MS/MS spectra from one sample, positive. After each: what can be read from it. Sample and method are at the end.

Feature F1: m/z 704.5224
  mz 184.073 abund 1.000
Likely formula C38H74NO8P ([M+H]+, ion C38H75NO8P+). Class: Glycerophospholipids. (p = 1.00).
Peaks: 184.073: C5H15NO4P+

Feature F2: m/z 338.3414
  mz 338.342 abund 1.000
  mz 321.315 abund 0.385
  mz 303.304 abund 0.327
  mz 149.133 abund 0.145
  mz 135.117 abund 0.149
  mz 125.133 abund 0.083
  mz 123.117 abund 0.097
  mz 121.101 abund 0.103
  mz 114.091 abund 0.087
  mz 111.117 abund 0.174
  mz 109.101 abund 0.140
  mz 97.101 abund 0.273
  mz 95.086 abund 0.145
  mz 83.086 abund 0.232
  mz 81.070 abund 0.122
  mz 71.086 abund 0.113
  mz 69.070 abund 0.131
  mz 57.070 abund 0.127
Lipid FA 22:1 amide (C22H43NO, [M+H]+), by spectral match. Class: fatty acid amide.
Peaks: 338.342: C22H44NO+ (precursor); 321.315: C22H41O+; 303.304: C22H39+; 149.133: C11H17+; 135.117: C10H15+; 125.133: C9H17+; 123.117: C9H15+; 121.101: C9H13+; 114.091: C6H12NO+; 111.117: C8H15+; 109.101: C8H13+; 97.101: C7H13+; 95.086: C7H11+; 83.086: C6H11+; 81.070: C6H9+; 71.086: C5H11+; 69.070: C5H9+; 57.070: C4H9+

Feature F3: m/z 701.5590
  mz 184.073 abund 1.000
Lipid SM 34:2;O2 (C39H77N2O6P, [M+H]+); chains and positions are not fixed. (p = 1.00).
Peaks: 184.073: C5H15NO4P+

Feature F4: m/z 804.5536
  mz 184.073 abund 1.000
Lipid: PC 38:7 (C46H78NO8P, [M+H]+).
Peaks: 184.073: C5H15NO4P+

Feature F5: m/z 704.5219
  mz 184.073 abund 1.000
Likely formula C38H74NO8P ([M+H]+, ion C38H75NO8P+). Class: Glycerophospholipids. (p = 1.00).
Peaks: 184.073: C5H15NO4P+

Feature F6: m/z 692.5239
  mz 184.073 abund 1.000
Lipid: PC 29:0 (C37H74NO8P, [M+H]+).
Peaks: 184.073: C5H15NO4P+

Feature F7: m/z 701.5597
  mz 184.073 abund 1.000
Lipid SM 34:2;O2 (C39H77N2O6P, [M+H]+); chains and positions are not fixed. (p = 0.99).
Peaks: 184.073: C5H15NO4P+

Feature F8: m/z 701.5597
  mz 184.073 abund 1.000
Lipid SM 34:2;O2 (C39H77N2O6P, [M+H]+); chains and positions are not fixed. (p = 0.99).
Peaks: 184.073: C5H15NO4P+

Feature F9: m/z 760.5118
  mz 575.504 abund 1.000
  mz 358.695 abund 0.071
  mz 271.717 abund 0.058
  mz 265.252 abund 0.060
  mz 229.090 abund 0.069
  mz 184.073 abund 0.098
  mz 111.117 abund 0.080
Fragments are those of a phosphatidylserine. Mass fits PS 34:2, C40H74NO10P, as [M+H]+.
Peaks: 575.504: C37H67O4+; 265.252: C18H33O+; 111.117: C8H15+

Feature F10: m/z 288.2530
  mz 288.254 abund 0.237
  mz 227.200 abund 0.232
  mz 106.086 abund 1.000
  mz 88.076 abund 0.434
Putatively Lauryl diethanolamide (C16H33NO3, [M+H]+): CCCCCCCCCCCC(=O)N(CCO)CCO Chain, branch and double-bond positions are not determined. Class: Lipids and lipid-like molecules > Fatty Acyls.
Peaks: 288.254: C16H34NO3+ (precursor); 227.200: C14H27O2+; 106.086: C4H12NO2+; 88.076: C4H10NO+

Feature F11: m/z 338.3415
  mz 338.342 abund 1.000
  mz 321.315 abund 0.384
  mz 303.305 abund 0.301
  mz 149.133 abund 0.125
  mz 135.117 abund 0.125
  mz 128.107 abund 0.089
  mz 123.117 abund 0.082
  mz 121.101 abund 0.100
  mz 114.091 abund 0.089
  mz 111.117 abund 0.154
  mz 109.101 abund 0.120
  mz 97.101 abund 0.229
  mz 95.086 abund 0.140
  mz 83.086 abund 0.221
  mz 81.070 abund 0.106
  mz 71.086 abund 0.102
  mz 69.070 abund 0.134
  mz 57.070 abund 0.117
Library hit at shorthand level: FA 22:1 amide | C22H43NO | [M+H]+. (fatty acid amide).
Peaks: 338.342: C22H44NO+ (precursor); 321.315: C22H41O+; 303.305: C22H39+; 149.133: C11H17+; 135.117: C10H15+; 128.107: C7H14NO+; 123.117: C9H15+; 121.101: C9H13+; 114.091: C6H12NO+; 111.117: C8H15+; 109.101: C8H13+; 97.101: C7H13+; 95.086: C7H11+; 83.086: C6H11+; 81.070: C6H9+; 71.086: C5H11+; 69.070: C5H9+; 57.070: C4H9+

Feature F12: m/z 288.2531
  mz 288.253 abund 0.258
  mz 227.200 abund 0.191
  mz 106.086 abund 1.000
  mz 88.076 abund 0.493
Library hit: Lauryl diethanolamide; C16H33NO3; [M+H]+; CCCCCCCCCCCC(=O)N(CCO)CCO. The spectrum does not place double bonds or branches. Class: Fatty Acyls.
Peaks: 288.253: C16H34NO3+ (precursor); 227.200: C14H27O2+; 106.086: C4H12NO2+; 88.076: C4H10NO+

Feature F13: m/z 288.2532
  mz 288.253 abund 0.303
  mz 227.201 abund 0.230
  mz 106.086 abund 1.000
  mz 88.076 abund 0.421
Neutral formula C16H33NO3 ([M+H]+); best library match Lauryl diethanolamide, SMILES C(CCCCCCCCCC)C(=O)N(CCO)CCO. The spectrum does not place double bonds or branches. (Lipids and lipid-like molecules > Fatty Acyls).
Peaks: 288.253: C16H34NO3+ (precursor); 227.201: C14H27O2+; 106.086: C4H12NO2+; 88.076: C4H10NO+

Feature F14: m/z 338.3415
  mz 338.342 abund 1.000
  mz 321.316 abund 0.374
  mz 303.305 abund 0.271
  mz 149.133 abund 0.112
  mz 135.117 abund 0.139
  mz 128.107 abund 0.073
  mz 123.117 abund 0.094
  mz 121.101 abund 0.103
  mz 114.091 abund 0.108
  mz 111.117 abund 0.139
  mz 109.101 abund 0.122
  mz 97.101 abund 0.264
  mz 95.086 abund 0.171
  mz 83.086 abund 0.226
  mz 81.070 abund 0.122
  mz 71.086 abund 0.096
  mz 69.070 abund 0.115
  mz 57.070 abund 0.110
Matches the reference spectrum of FA 22:1 amide: C22H43NO, ion [M+H]+. Belongs to fatty acid amide.
Peaks: 338.342: C22H44NO+ (precursor); 321.316: C22H41O+; 303.305: C22H39+; 149.133: C11H17+; 135.117: C10H15+; 128.107: C7H14NO+; 123.117: C9H15+; 121.101: C9H13+; 114.091: C6H12NO+; 111.117: C8H15+; 109.101: C8H13+; 97.101: C7H13+; 95.086: C7H11+; 83.086: C6H11+; 81.070: C6H9+; 71.086: C5H11+; 69.070: C5H9+; 57.070: C4H9+

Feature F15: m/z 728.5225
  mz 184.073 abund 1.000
Lipid PC 32:3 (C40H74NO8P, [M+H]+); chains and positions are not fixed. (p = 0.97).
Peaks: 184.073: C5H15NO4P+

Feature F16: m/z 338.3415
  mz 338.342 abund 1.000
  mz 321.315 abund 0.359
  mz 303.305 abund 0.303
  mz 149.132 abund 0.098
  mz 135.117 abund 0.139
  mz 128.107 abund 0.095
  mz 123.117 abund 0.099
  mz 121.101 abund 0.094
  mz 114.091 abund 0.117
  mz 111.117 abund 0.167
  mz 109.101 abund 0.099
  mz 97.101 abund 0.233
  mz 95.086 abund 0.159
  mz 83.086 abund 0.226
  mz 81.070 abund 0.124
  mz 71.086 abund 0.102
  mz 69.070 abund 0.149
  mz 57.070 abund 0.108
[M+H]+ of FA 22:1 amide, C22H43NO; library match, given at the level the spectrum supports. Class: fatty acid amide.
Peaks: 338.342: C22H44NO+ (precursor); 321.315: C22H41O+; 303.305: C22H39+; 149.132: C11H17+; 135.117: C10H15+; 128.107: C7H14NO+; 123.117: C9H15+; 121.101: C9H13+; 114.091: C6H12NO+; 111.117: C8H15+; 109.101: C8H13+; 97.101: C7H13+; 95.086: C7H11+; 83.086: C6H11+; 81.070: C6H9+; 71.086: C5H11+; 69.070: C5H9+; 57.070: C4H9+

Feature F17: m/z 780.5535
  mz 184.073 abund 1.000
phosphatidylcholine; PC 36:5; C44H78NO8P; [M+H]+.
Peaks: 184.073: C5H15NO4P+

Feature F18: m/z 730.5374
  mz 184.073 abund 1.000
The ion is C40H77NO8P+. Class: Glycerophospholipids. (p = 0.91).
Peaks: 184.073: C5H15NO4P+

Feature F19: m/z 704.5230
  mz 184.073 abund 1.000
Lipid PC 30:1 (C38H74NO8P, [M+H]+); chains and positions are not fixed. (p = 1.00).
Peaks: 184.073: C5H15NO4P+

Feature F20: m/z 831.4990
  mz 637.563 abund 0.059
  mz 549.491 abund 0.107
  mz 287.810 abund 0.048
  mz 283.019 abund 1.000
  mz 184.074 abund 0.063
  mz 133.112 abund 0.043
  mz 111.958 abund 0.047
Likely formula C41H77O13P ([M+Na]+, ion C41H77NaO13P+). Class: Glycerophospholipids. (p = 0.98).
Peaks: 283.019: C6H13NaO9P+

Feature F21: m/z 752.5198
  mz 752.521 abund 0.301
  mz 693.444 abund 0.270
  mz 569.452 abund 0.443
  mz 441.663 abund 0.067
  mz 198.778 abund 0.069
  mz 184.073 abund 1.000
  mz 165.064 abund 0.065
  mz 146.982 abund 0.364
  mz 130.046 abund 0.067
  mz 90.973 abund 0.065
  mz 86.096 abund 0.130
The ion is C40H76NNaO8P+. Class: Glycerophospholipids. (p = 0.98).
Peaks: 752.521: C40H76NNaO8P+ (precursor); 693.444: C37H67NaO8P+; 146.982: C2H5NaO4P+; 86.096: C5H12N+

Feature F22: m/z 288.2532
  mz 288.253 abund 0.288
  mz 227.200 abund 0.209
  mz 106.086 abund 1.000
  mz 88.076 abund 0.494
Lauryl diethanolamide, CCCCCCCCCCCC(=O)N(CCO)CCO or a close isomer (C16H33NO3, [M+H]+). Class: Fatty Acyls. (p = 0.99).
Ranked candidates for C16H33NO3 [M+H]+: Lauryl diethanolamide, CCCCCCCCCCCC(=O)N(CCO)CCO 16%; other 84%
Peaks: 288.253: C16H34NO3+ (precursor); 227.200: C14H27O2+; 106.086: C4H12NO2+; 88.076: C4H10NO+

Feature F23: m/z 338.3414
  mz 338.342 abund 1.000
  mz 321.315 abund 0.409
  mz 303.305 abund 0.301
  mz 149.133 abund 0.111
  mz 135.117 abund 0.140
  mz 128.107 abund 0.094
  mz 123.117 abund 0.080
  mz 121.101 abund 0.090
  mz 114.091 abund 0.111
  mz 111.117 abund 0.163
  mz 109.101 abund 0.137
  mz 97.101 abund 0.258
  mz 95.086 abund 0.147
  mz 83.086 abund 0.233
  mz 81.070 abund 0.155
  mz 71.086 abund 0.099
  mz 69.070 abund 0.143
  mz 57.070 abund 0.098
C22H43NO, seen as [M+H]+: FA 22:1 amide. Double-bond position and branching are not determined. (fatty acid amide).
Peaks: 338.342: C22H44NO+ (precursor); 321.315: C22H41O+; 303.305: C22H39+; 149.133: C11H17+; 135.117: C10H15+; 128.107: C7H14NO+; 123.117: C9H15+; 121.101: C9H13+; 114.091: C6H12NO+; 111.117: C8H15+; 109.101: C8H13+; 97.101: C7H13+; 95.086: C7H11+; 83.086: C6H11+; 81.070: C6H9+; 71.086: C5H11+; 69.070: C5H9+; 57.070: C4H9+

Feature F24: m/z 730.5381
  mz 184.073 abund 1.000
The ion is C40H77NO8P+. Class: Glycerophospholipids. (p = 0.91).
Peaks: 184.073: C5H15NO4P+

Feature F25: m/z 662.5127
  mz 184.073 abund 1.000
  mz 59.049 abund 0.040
Level 3: PC O-28:1 | C36H72NO7P | [M+H]+.
Peaks: 184.073: C5H15NO4P+; 59.049: C3H7O+

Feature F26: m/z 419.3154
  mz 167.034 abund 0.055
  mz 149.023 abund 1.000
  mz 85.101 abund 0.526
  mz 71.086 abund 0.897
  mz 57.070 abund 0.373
The ion is best explained as C26H43O4+.
Peaks: 167.034: C8H7O4+; 149.023: C8H5O3+; 85.101: C6H13+; 71.086: C5H11+; 57.070: C4H9+

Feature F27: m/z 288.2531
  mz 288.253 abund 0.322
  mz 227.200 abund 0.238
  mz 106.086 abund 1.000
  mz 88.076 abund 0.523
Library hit: Lauryl diethanolamide; C16H33NO3; [M+H]+; CCCCCCCCCCCC(=O)N(CCO)CCO. Branching and double-bond position are not determined by this spectrum. (Fatty Acyls).
Peaks: 288.253: C16H34NO3+ (precursor); 227.200: C14H27O2+; 106.086: C4H12NO2+; 88.076: C4H10NO+

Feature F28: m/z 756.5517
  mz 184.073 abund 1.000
Level 3: PC 34:3 | C42H78NO8P | [M+H]+.
Peaks: 184.073: C5H15NO4P+

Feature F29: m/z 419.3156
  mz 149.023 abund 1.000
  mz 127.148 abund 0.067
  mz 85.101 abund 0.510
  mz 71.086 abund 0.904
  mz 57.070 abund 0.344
Level 4: C26H43O4+.
Peaks: 149.023: C8H5O3+; 127.148: C9H19+; 85.101: C6H13+; 71.086: C5H11+; 57.070: C4H9+

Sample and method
Organism or sample type: Homo sapiens
MS platform: Thermo Q Exactive Orbitrap
Sample metadata: extract: butanol-methanol 1:1; genotype: THEM6 knockout 2 (CRISPR); material: prostate cancer cells; strain: 22Rv1; condition: 22rv1_T6_KO2; chromatography: Reversed phase; Acquity CSH C18 (100 x 2.1mm, 1.7um)
Title: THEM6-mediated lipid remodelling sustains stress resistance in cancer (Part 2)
